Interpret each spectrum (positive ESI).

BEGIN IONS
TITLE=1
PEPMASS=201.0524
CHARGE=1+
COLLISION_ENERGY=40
98.9843 100 H4O4P+
127.0156 35 C2H8O4P+ loss of C3H6O2
END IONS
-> C5H14O6P+; most likely C5H13O6P as [M+H]+. No structure assigned. Retention 1.4 min.
Ranked candidates for C5H13O6P [M+H]+: 0.39 2,3-dihydroxypropyl ethyl hydrogen phosphate, CCOP(=O)(O)OCC(O)CO | 0.19 1,3-dihydroxypropan-2-yl ethyl hydrogen phosphate, CCOP(=O)(O)OC(CO)CO | 0.42 something else

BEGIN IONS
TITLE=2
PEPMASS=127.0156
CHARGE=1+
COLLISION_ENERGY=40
55.9347 40
88.9686 3
98.9843 100 H4O4P+ loss of C2H4
116.9949 4
END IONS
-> C2H8O4P+; most likely C2H7O4P as [M+H]+. No structure assigned. Retention 1.5 min.
Ranked candidates for C2H7O4P [M+H]+: 0.36 Ethyl dihydrogen phosphate, CCOP(=O)(O)O | 0.03 O=P(O)(O)CCO | 0.61 something else

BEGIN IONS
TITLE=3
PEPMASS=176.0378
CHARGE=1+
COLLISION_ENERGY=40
58.9953 26 C2H3S+
72.0445 9 C3H6NO+
76.0216 3
84.0445 86 C4H6NO+ loss of C2H4O2S
85.0109 8 C4H5S+ loss of C2H5NO3
86.0060 41 C3H4NS+ loss of C3H6O3
86.9901 19 C3H3OS+ loss of C3H7NO2
102.0373 11 C4H8NS+ loss of C2H2O3
104.0166 4 C3H6NOS+ loss of C3H4O2
105.0006 25 C3H5O2S+ loss of C3H5NO
112.0217 52 C5H6NS+ loss of CH2O2 + H2O
114.0374 4
130.0323 100 C5H8NOS+ loss of CH2O2
131.0163 8 C5H7O2S+ loss of CH3NO
132.0118 7 C4H6NO2S+ loss of C2H4O
148.0428 26 C5H10NO2S+ loss of CO
158.0274 8 C6H8NO2S+ loss of H2O
176.0378 100 precursor
END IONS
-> The ion is C6H10NO3S+. Likely class: Carboxylic acids and derivatives. Retention 1.5 min.

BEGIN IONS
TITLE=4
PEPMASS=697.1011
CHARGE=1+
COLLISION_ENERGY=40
97.0286 5 C5H5O2+
137.0459 100 C5H5N4O+
349.0542 11
END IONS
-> The ion is C20H27N8O16P2+. Likely class: Purine nucleotides. Retention 1.6 min.
Ranked candidates for C10H13N4O8P [2M+H]+: 0.30 Inosine-5'-monophosphate, O=c1nc[nH]c2c1ncn2C1OC(COP(=O)(O)O)C(O)C1O | 0.70 something else

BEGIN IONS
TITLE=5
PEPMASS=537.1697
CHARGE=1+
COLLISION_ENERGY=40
137.0459 100 C5H5N4O+
END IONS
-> The ion is C20H25N8O10+. Retention 1.6 min.
Ranked candidates for C10H12N4O5 [2M+H]+: 0.30 Inosine, O=c1nc[nH]c2c1ncn2C1OC(CO)C(O)C1O | 0.70 something else

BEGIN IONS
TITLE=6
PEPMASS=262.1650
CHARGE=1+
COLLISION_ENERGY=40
59.0494 7 C3H7O+
60.0811 7 C3H10N+
85.0285 100 C4H5O2+
144.1021 4 C7H14NO2+
145.0497 15 C6H9O4+
262.1649 84 precursor
END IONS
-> Level 3: CAR 5:0;O | C12H23NO5 | [M+H]+. Retention 2.1 min.

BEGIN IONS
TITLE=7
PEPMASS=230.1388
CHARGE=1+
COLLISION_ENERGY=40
55.9347 3
60.0810 5 C3H10N+
69.0336 7 C4H5O+
85.0285 100 C4H5O2+
171.0654 19 C8H11O4+ loss of C3H9N
171.9222 8
185.9016 3
203.9119 8
215.9118 6
230.1388 32 precursor
END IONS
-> Level 3: CAR 4:1 | C11H19NO4 | [M+H]+. The chain is known only by its carbons and double bonds. Retention 2.4 min.

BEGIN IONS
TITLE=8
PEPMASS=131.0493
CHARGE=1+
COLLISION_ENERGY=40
84.9597 3
95.0493 5
103.0543 100 C8H7+ loss of CO
END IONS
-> The ion is C9H7O+. Retention 2.6 min.
Ranked candidates for C9H8O2 [M+H-H2O]+: 0.30 Cinnamic acid, O=C(O)C=Cc1ccccc1 | 0.70 something else

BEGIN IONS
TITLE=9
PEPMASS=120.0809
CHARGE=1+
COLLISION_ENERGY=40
91.0544 4 C7H7+ loss of CH3N
93.0700 9 C7H9+ loss of HCN
95.0493 3
103.0544 50 C8H7+ loss of NH3
120.0809 100 precursor
END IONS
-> The ion is C8H10N+. Possibly formed in the source. Retention 2.6 min.

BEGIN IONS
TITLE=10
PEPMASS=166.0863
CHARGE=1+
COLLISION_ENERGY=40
103.0544 8 C8H7+ loss of CH5NO2
120.0810 100 C8H10N+ loss of CH2O2
END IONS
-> C9H11NO2, seen as [M+H]+. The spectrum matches Phenylalanine, c1(CC(N)C(=O)O)ccccc1 (MSI level 2). Isomers are not excluded. Belongs to Organic acids and derivatives > Carboxylic acids and derivatives. Retention 2.6 min.

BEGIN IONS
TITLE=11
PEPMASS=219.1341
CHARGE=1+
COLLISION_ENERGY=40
60.0446 100 C2H6NO+
86.0965 74 C5H12N+
87.0555 4 C3H7N2O+
132.1020 74 C6H14NO2+ loss of C3H5NO2
173.1287 44 C8H17N2O2+ loss of CH2O2
201.1236 8 C9H17N2O3+ loss of H2O
219.1341 28 precursor
END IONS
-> [M+H]+, C9H18N2O4, CC(C)CC(NC(=O)C(N)CO)C(=O)O, Serylleucine [level 2] No standard was run, so an isomer is possible. (Organic acids and derivatives > Carboxylic acids and derivatives). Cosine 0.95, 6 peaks. Retention 2.7 min.

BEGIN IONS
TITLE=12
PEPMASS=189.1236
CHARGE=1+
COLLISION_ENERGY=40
69.0700 6 C5H9+
75.0554 13 C2H7N2O+
86.0966 100 C5H12N+
120.9652 3
132.1021 39 C6H14NO2+ loss of C2H3NO
143.1181 57 C7H15N2O+ loss of CH2O2
END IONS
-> C8H17N2O3+; most likely C8H16N2O3 as [M+H]+. No structure assigned. Retention 2.8 min.
Ranked candidates for C8H16N2O3 [M+H]+: 0.16 Gly-Ile, CCC(C)C(NC(=O)CN)C(=O)O | 0.12 Gly-Leu, CC(C)CC(NC(=O)CN)C(=O)O | 0.72 something else

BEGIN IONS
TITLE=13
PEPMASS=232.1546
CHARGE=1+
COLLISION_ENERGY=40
60.0810 7 C3H10N+
85.0285 100 C4H5O2+
173.0810 16 C8H13O4+ loss of C3H9N
232.1544 42 precursor
END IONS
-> Lipid CAR 4:0 (C11H22NO4, [M]+), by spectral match. Class: acylcarnitine. Retention 2.8 min.

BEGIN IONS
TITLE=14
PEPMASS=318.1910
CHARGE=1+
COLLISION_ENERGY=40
60.0810 9 C3H10N+
69.0700 24 C5H9+
71.0493 12 C4H7O+
73.0284 1 C3H5O2+
79.0543 2 C6H7+
85.0285 13 C4H5O2+
93.0699 2 C7H9+
97.0649 14 C6H9O+
100.0749 3 C5H10NO+
112.0749 2 C6H10NO+
115.0755 22 C6H11O2+
139.0755 3 C8H11O2+
144.1020 3 C7H14NO2+
145.0499 1 C6H9O4+
157.0862 8 C8H13O3+
241.1074 4 C12H17O5+ loss of C3H11NO
259.1176 3 C12H19O6+ loss of C3H9N
318.1909 100 precursor
END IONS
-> Level 3: CAR 8:1;O2 | C15H27NO6 | [M+H]+. Retention 2.8 min.

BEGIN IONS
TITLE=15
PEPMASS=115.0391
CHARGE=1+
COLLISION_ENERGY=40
55.0181 91 C3H3O+ loss of C2H4O2
55.9347 67
59.0493 5 C3H7O+ loss of C2O2
69.0701 17
70.0652 3
72.9371 10
73.0648 5
73.9377 9
79.0543 8
87.0441 100 C4H7O2+ loss of CO
90.9476 8
91.9483 5
97.0649 40
105.0034 17
115.0391 40 precursor
END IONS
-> C5H7O3+; most likely C5H6O3 as [M+H]+. No structure assigned. Retention 2.9 min.
Ranked candidates for C5H6O3 [M+H]+: 0.06 glutaric anhydride, O=C1CCCC(=O)O1 | 0.06 Methylsuccinic anhydride, CC1CC(=O)OC1=O | 0.04 3,3-dimethyloxetane-2,4-dione, CC1(C)C(=O)OC1=O | 0.84 something else

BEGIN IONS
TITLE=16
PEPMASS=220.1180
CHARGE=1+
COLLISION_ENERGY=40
57.0701 4 C4H9+
59.0494 4 C3H7O+
67.0544 4 C5H7+
69.0700 4 C5H9+
70.0289 5 C3H4NO+
72.0445 11 C3H6NO+
85.0648 10 C5H9O+
90.0551 100 C3H8NO2+
95.0493 7 C6H7O+
98.0238 15 C4H4NO2+
103.0754 7 C5H11O2+ from *C(O)C(C)(C)CO
116.0344 14 C4H6NO3+ from *C(=O)NCCC(=O)O
124.0758 18 C7H10NO+ loss of C2H8O4
142.0864 9 C7H12NO2+ loss of C2H6O3
160.0970 4 C7H14NO3+ from *CNC(=O)C(O)C(C)(C)CO
184.0970 28 C9H14NO3+ loss of 2 H2O
202.1076 43 C9H16NO4+ loss of H2O
220.1181 65 precursor
END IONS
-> Putatively pantothenic acid (C9H17NO5, [M+H]+): C(O)(C(=O)NCCC(=O)O)C(C)(C)CO. Retention 3.0 min.

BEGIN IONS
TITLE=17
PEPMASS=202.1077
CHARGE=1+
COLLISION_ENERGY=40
55.9347 6
57.0702 5 C4H9+
69.0700 5 C5H9+
70.0289 9 C3H4NO+
72.0446 8 C3H6NO+
73.0286 8 C3H5O2+
85.0649 7 C5H9O+
95.0492 10 C6H7O+
98.0237 17 C4H4NO2+
100.0394 8 C4H6NO2+
113.0598 6 C6H9O2+ loss of C3H7NO2
116.0344 22 C4H6NO3+ loss of C5H10O
124.0758 25 C7H10NO+ loss of C2H6O3
142.0864 30 C7H12NO2+ loss of C2H4O2
160.0971 9 C7H14NO3+ loss of C2H2O
171.9221 5
184.0970 25 C9H14NO3+ loss of H2O
202.1076 100 precursor
END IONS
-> The ion is C9H16NO4+. Likely class: Organooxygen compounds. Co-elutes with scan 16, which gives this ion as a fragment: possibly formed in the source. Retention 3.0 min.

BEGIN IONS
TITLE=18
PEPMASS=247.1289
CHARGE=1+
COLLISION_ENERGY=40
69.0700 7 C5H9+
85.0397 3 C3H5N2O+
86.0965 100 C5H12N+
88.0394 62 C3H6NO2+
98.0238 4 C4H4NO2+
110.0238 13 C5H4NO2+
113.1076 13 C6H13N2+
132.1021 67 C6H14NO2+
141.1024 28 C7H13N2O+
156.1020 5 C8H14NO2+ loss of C2H5NO3
166.0865 22 C9H12NO2+ loss of CH7NO3
183.1132 9 C9H15N2O2+ loss of CH2O2 + H2O
187.1079 21 C8H15N2O3+ loss of C2H4O2
201.1237 72 C9H17N2O3+ loss of CH2O2
212.0919 30 C10H14NO4+ loss of H2O + NH3
220.8841 3
229.1184 15 C10H17N2O4+ loss of H2O
247.1289 28 precursor
END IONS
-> [M+H]+ of aspartylleucine (C10H18N2O5); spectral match. CC(C)CC(NC(=O)C(N)CC(=O)O)C(=O)O Isomers are not excluded. Retention 3.1 min.

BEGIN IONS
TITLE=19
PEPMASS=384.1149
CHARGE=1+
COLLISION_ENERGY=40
136.0619 17 C5H6N5+ protonated adenine
148.0619 5 C6H6N5+
162.0775 30 C7H8N5+
188.0569 17 C8H6N5O+
192.0518 15 C7H6N5O2+
206.0674 8 C8H8N5O2+
234.0622 12
252.0726 100 C9H10N5O4+ from *n1cnc2c(NC(CC(=O)O)C(=O)O)ncnc21
384.1147 27 precursor
END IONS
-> [M+H]+, C14H17N5O8, O=C(O)CC(Nc1ncnc2c1ncn2C1OC(CO)C(O)C1O)C(=O)O, S-N6-succinyladenosine [level 2]. (Nucleosides, nucleotides, and analogues / Purine nucleosides). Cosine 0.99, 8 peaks. Retention 3.1 min.

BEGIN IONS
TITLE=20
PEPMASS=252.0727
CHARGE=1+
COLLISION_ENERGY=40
121.0510 4 C5H5N4+
135.0666 4 C6H7N4+
136.0619 31 C5H6N5+
148.0619 10 C6H6N5+
160.0620 4 C7H6N5+ loss of C2H4O4
162.0776 63 C7H8N5+ loss of C2H2O4
188.0569 20 C8H6N5O+ loss of CH2O2 + H2O
192.0518 27 C7H6N5O2+ loss of C2H4O2
206.0674 11 C8H8N5O2+ loss of CH2O2
234.0624 11 C9H8N5O3+ loss of H2O
252.0727 100 precursor
END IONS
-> The ion is C9H10N5O4+. Likely class: Carboxylic acids and derivatives. Retention 3.2 min.

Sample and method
Source: Mus musculus
MS platform: Thermo Q Exactive HF hybrid Orbitrap
Run details: treatment: cold exposure 4 C; time: 2 days; method: positive mode, BEH C18; material: brown adipose tissue; genotype: wild type
Title: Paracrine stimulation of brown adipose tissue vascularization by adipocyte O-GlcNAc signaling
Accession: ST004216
